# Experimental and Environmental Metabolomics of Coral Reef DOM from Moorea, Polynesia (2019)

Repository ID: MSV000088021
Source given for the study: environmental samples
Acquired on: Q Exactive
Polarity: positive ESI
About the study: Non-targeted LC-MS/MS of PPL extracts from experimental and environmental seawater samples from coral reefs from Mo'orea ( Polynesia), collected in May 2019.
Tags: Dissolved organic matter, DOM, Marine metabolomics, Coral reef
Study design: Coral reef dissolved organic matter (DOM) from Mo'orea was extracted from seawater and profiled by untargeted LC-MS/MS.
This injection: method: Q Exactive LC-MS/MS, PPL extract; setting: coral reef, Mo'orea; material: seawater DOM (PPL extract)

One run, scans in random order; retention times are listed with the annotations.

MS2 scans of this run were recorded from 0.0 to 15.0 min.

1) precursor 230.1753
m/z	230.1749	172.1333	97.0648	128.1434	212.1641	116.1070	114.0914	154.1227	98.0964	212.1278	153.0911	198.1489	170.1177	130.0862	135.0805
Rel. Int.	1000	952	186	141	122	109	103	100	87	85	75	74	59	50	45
ion	C12H24NO3+ precursor	C9H18NO2+ (C3H6O lost)	C6H9O+	C8H18N+	C12H22NO2+ (H2O lost)	C6H14NO+	C6H12NO+	C9H16NO+ (C3H8O2 lost)	C6H12N+	-	-	C11H20NO2+ (CH4O lost)	C9H16NO2+ (C3H8O lost)	C6H12NO2+	-
2) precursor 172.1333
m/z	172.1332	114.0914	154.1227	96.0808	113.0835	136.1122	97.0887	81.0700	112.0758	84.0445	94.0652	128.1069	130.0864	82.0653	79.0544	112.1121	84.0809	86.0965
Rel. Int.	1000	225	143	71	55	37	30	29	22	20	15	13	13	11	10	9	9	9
ion	C9H18NO2+ precursor	C6H12NO+ (C3H6O lost)	C9H16NO+ (H2O lost)	C6H10N+ (C3H8O2 lost)	-	C9H14N+ (2 H2O lost)	-	C6H9+ (C3H9NO2 lost)	C6H10NO+ (C3H8O lost)	C4H6NO+ (C5H12O lost)	C6H8N+ (C3H10O2 lost)	C7H14NO+ (C2H4O lost)	C6H12NO2+ (C3H6 lost)	C5H8N+ (C4H10O2 lost)	C6H7+ (C3H11NO2 lost)	C7H14N+ (C2H4O2 lost)	C5H10N+ (C4H8O2 lost)	C5H12N+ (C4H6O2 lost)
3) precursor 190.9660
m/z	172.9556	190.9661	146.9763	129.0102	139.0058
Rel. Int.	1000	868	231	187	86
ion	C7H3Cl2O+ (H2O lost)	C7H5Cl2O2+ precursor	C6H5Cl2+ (CO2 lost)	-	-
4) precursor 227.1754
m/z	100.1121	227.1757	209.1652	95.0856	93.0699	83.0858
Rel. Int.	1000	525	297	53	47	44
ion	C6H14N+	C12H23N2O2+ precursor	C12H21N2O+ (H2O lost)	C7H11+	C7H9+	C6H11+
5) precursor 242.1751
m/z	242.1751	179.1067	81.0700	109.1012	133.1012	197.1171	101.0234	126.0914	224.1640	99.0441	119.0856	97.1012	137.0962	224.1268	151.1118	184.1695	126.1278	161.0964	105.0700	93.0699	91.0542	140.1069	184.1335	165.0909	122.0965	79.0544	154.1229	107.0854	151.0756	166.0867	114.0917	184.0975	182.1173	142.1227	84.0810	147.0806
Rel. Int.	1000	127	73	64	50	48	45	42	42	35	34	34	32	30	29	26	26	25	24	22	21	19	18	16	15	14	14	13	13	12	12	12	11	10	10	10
ion	C13H24NO3+ precursor	C11H15O2+ (C2H9NO lost)	C6H9+	C8H13+	-	C11H17O3+ (C2H7N lost)	C4H5O3+	C7H12NO+	C13H22NO2+ (H2O lost)	C5H7O2+	C9H11+	C7H13+	-	-	C10H15O+ (C3H9NO2 lost)	C11H22NO+ (C2H2O2 lost)	C8H16N+	C11H13O+ (C2H11NO2 lost)	C8H9+	C7H9+	C7H7+	C8H14NO+	C10H18NO2+ (C3H6O lost)	-	C8H12N+	C6H7+	C9H16NO+ (C4H8O2 lost)	C8H11+	-	-	C6H12NO+	C9H14NO3+ (C4H10 lost)	C10H16NO2+ (C3H8O lost)	C8H16NO+	C5H10N+	C10H11O+ (C3H13NO2 lost)
6) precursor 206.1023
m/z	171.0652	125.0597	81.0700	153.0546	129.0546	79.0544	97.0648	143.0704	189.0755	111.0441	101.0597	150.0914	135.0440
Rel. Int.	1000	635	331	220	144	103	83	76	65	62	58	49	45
ion	C8H11O4+ (H2O + NH3 lost)	-	C6H9+	C8H9O3+ (2 H2O + NH3 lost)	C6H9O3+ (C2H7NO2 lost)	C6H7+	C6H9O+	C7H11O3+ (CH5NO2 lost)	C8H13O5+ (NH3 lost)	C6H7O2+ (C2H9NO3 lost)	C5H9O2+	-	C8H7O2+ (H9NO3 lost)
7) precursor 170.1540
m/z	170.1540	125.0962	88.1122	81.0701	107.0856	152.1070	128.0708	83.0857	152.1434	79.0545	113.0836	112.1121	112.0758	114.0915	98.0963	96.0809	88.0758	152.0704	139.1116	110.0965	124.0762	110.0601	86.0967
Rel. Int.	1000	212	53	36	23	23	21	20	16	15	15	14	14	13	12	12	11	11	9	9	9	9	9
ion	C10H20NO+ precursor	-	C5H14N+ (C5H6O lost)	C6H9+ (C4H11NO lost)	C8H11+ (C2H9NO lost)	-	-	C6H11+ (C4H9NO lost)	C10H18N+ (H2O lost)	C6H7+ (C4H13NO lost)	-	C7H14N+ (C3H6O lost)	C6H10NO+ (C4H10 lost)	C6H12NO+ (C4H8 lost)	C6H12N+ (C4H8O lost)	C6H10N+ (C4H10O lost)	C4H10NO+ (C6H10 lost)	-	C9H15O+ (CH5N lost)	C7H12N+ (C3H8O lost)	-	-	C5H12N+ (C5H8O lost)
8) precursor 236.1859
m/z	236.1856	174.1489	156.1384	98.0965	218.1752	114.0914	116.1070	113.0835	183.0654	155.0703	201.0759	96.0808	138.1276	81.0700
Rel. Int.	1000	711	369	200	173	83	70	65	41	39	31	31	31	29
ion	C11H26NO4+ precursor	C9H20NO2+ (C2H6O2 lost)	C9H18NO+ (C2H8O3 lost)	C6H12N+	C11H24NO3+ (H2O lost)	C6H12NO+	C6H14NO+	-	-	-	-	C6H10N+	C9H16N+ (C2H10O4 lost)	C6H9+
9) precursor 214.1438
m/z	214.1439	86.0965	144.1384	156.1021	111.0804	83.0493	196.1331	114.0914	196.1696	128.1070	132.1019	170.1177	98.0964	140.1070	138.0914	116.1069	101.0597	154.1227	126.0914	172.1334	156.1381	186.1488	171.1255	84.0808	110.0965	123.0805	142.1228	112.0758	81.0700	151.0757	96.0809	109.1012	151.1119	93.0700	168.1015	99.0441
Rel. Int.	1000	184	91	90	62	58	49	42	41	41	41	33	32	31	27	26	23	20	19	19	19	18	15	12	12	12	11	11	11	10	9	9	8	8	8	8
ion	C11H20NO3+ precursor	C5H12N+	C8H18NO+ (C3H2O2 lost)	C8H14NO2+ (C3H6O lost)	C7H11O+	C5H7O+	C11H18NO2+ (H2O lost)	C6H12NO+	-	C7H14NO+ (C4H6O2 lost)	C6H14NO2+ (C5H6O lost)	C9H16NO2+ (C2H4O lost)	C6H12N+	C8H14NO+ (C3H6O2 lost)	C8H12NO+ (C3H8O2 lost)	C6H14NO+ (C5H6O2 lost)	C5H9O2+	C9H16NO+ (C2H4O2 lost)	C7H12NO+ (C4H8O2 lost)	C9H18NO2+ (C2H2O lost)	C9H18NO+ (C2H2O2 lost)	C10H20NO2+ (CO lost)	-	C5H10N+	C7H12N+	-	C8H16NO+ (C3H4O2 lost)	C6H10NO+	C6H9+	-	C6H10N+	C8H13+	C10H15O+ (CH5NO2 lost)	C7H9+	C9H14NO2+ (C2H6O lost)	C5H7O2+
10) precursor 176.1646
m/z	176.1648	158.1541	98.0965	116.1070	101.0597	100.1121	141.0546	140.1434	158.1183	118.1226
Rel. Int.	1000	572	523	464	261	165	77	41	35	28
ion	C9H22NO2+ precursor	C9H20NO+ (H2O lost)	C6H12N+ (C3H10O2 lost)	C6H14NO+ (C3H8O lost)	-	C6H14N+ (C3H8O2 lost)	-	C9H18N+ (2 H2O lost)	-	C6H16NO+ (C3H6O lost)
11) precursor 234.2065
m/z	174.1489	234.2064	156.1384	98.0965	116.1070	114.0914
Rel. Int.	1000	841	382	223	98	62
ion	C9H20NO2+ (C3H8O lost)	C12H28NO3+ precursor	C9H18NO+ (C3H10O2 lost)	C6H12N+	C6H14NO+	C6H12NO+
12) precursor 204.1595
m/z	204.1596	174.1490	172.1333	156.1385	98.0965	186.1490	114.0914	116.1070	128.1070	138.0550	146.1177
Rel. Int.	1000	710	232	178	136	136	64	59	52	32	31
ion	C10H22NO3+ precursor	C9H20NO2+ (CH2O lost)	C9H18NO2+ (CH4O lost)	C9H18NO+ (CH4O2 lost)	C6H12N+	C10H20NO2+ (H2O lost)	C6H12NO+ (C4H10O2 lost)	C6H14NO+ (C4H8O2 lost)	C7H14NO+ (C3H8O2 lost)	-	C7H16NO2+ (C3H6O lost)
13) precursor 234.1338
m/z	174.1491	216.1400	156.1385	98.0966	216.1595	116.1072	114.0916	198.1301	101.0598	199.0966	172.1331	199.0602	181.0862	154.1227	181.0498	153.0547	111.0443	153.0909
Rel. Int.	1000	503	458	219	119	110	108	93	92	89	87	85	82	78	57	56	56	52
ion	-	-	C9H18NO+ (CH2O4 lost)	-	-	-	-	-	C5H9O2+	C10H15O4+ (H2O + NH3 lost)	C9H18NO2+ (CH2O3 lost)	-	C10H13O3+ (2 H2O + NH3 lost)	C9H16NO+ (CH4O4 lost)	-	C8H9O3+ (C2H11NO2 lost)	C6H7O2+	-
14) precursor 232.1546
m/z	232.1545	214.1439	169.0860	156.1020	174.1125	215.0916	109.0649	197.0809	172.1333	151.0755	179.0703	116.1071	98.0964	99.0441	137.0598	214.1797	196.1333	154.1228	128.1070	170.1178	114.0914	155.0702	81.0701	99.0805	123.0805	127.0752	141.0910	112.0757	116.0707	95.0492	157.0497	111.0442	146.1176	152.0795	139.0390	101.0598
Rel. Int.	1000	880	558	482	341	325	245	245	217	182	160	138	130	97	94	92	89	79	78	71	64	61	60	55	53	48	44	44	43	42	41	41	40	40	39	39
ion	C11H22NO4+ precursor	C11H20NO3+ (H2O lost)	C9H13O3+ (C2H9NO lost)	C8H14NO2+ (C3H8O2 lost)	C8H16NO3+ (C3H6O lost)	-	C7H9O+	-	C9H18NO2+ (C2H4O2 lost)	-	-	C6H14NO+	C6H12N+	C5H7O2+	C8H9O2+ (C3H13NO2 lost)	-	C11H18NO2+ (2 H2O lost)	C9H16NO+ (C2H6O3 lost)	C7H14NO+	C9H16NO2+ (C2H6O2 lost)	C6H12NO+	C8H11O3+ (C3H11NO lost)	C6H9+	C6H11O+	-	-	C8H13O2+ (C3H9NO2 lost)	C6H10NO+	C5H10NO2+	C6H7O+	-	C6H7O2+	C7H16NO2+ (C4H6O2 lost)	-	-	C5H9O2+
15) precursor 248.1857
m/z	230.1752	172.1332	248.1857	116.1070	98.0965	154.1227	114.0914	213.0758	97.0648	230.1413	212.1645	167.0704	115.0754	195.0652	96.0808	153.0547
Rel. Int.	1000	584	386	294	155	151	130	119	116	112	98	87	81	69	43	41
ion	C12H24NO3+ (H2O lost)	C9H18NO2+ (C3H8O2 lost)	C12H26NO4+ precursor	C6H14NO+	C6H12N+	C9H16NO+ (C3H10O3 lost)	C6H12NO+	-	C6H9O+	-	C12H22NO2+ (2 H2O lost)	-	C6H11O2+	-	C6H10N+	-
16) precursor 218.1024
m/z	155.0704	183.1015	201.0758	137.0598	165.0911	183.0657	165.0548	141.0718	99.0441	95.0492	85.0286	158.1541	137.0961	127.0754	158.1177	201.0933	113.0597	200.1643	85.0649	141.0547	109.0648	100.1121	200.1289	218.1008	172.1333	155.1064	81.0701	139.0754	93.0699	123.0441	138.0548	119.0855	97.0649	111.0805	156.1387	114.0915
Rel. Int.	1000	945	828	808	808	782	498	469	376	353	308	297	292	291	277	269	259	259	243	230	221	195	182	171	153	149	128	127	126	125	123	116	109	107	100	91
ion	C8H11O3+ (CH5NO2 lost)	-	C9H13O5+ (NH3 lost)	C8H9O2+ (CH7NO3 lost)	-	C9H11O4+ (H2O + NH3 lost)	C9H9O3+ (2 H2O + NH3 lost)	-	C5H7O2+	C6H7O+	C4H5O2+	-	-	-	-	-	C6H9O2+	-	C5H9O+	C7H9O3+ (C2H7NO2 lost)	C7H9O+	-	-	C9H16NO5+ precursor	-	-	C6H9+	-	C7H9+	C7H7O2+ (C2H9NO3 lost)	-	-	C6H9O+	C7H11O+	-	-

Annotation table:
1 (230.1753): Likely formula C12H23NO3 ([M+H]+, ion C12H24NO3+). Retention time: 40 s.
2 (172.1333): The ion is C9H18NO2+. Retention time: 54 s.
3 (190.9660): Likely formula C7H4Cl2O2 ([M+H]+, ion C7H5Cl2O2+). Retention time: 3 s.
Possible structures for C7H4Cl2O2 [M+H]+ (probability): 2,4-Dichlorobenzoic acid, O=C(O)c1ccc(Cl)cc1Cl 0.30; 2,6-dichlorobenzoic acid, O=C(O)c1c(Cl)cccc1Cl 0.10; 2,5-dichlorobenzoic acid, O=C(O)c1cc(Cl)ccc1Cl 0.09; 3,4-dichlorobenzoic acid, O=C(O)c1ccc(Cl)c(Cl)c1 0.05; 2,3-dichlorobenzoic acid, O=C(O)c1cccc(Cl)c1Cl 0.05; other 0.41
4 (227.1754): The ion is C12H23N2O2+. Retention time: 9 s.
5 (242.1751): The ion is C13H24NO3+. Retention time: 40 s.
6 (206.1023): Likely formula C8H12O5 ([M+NH4]+, ion C8H16NO5+). Retention time: 43 s.
7 (170.1540): The ion is C10H20NO+. Retention time: 41 s.
8 (236.1859): Likely formula C11H25NO4 ([M+H]+, ion C11H26NO4+). Retention time: 55 s.
Possible structures for C11H25NO4 [M+H]+ (probability): CC(O)CN(CC(C)O)CC(C)OCCO 0.38; other 0.62
9 (214.1438): The ion is C11H20NO3+. Retention time: 40 s.
10 (176.1646): Likely formula C9H21NO2 ([M+H]+, ion C9H22NO2+). Class: Organonitrogen compounds. Retention time: 55 s.
Possible structures for C9H21NO2 [M+H]+ (probability): 1-[2-hydroxypropyl(propyl)amino]propan-2-ol, CCCN(CC(C)O)CC(C)O 0.13; other 0.87
11 (234.2065): The ion is C12H28NO3+. Class: Organooxygen compounds. Retention time: 42 s.
12 (204.1595): The ion is C10H22NO3+. Retention time: 54 s.
13 (234.1338): The ion is C10H20NO5+. Retention time: 53 s.
14 (232.1546): The ion is C11H22NO4+. Retention time: 56 s.
15 (248.1857): Likely formula C12H25NO4 ([M+H]+, ion C12H26NO4+). Retention time: 56 s.
Possible structures for C12H25NO4 [M+H]+ (probability): 6-[bis(2-hydroxypropyl)amino]hexanoic acid, CC(O)CN(CCCCCC(=O)O)CC(C)O 0.14; other 0.86
16 (218.1024): The ion is C9H16NO5+. Retention time: 46 s.
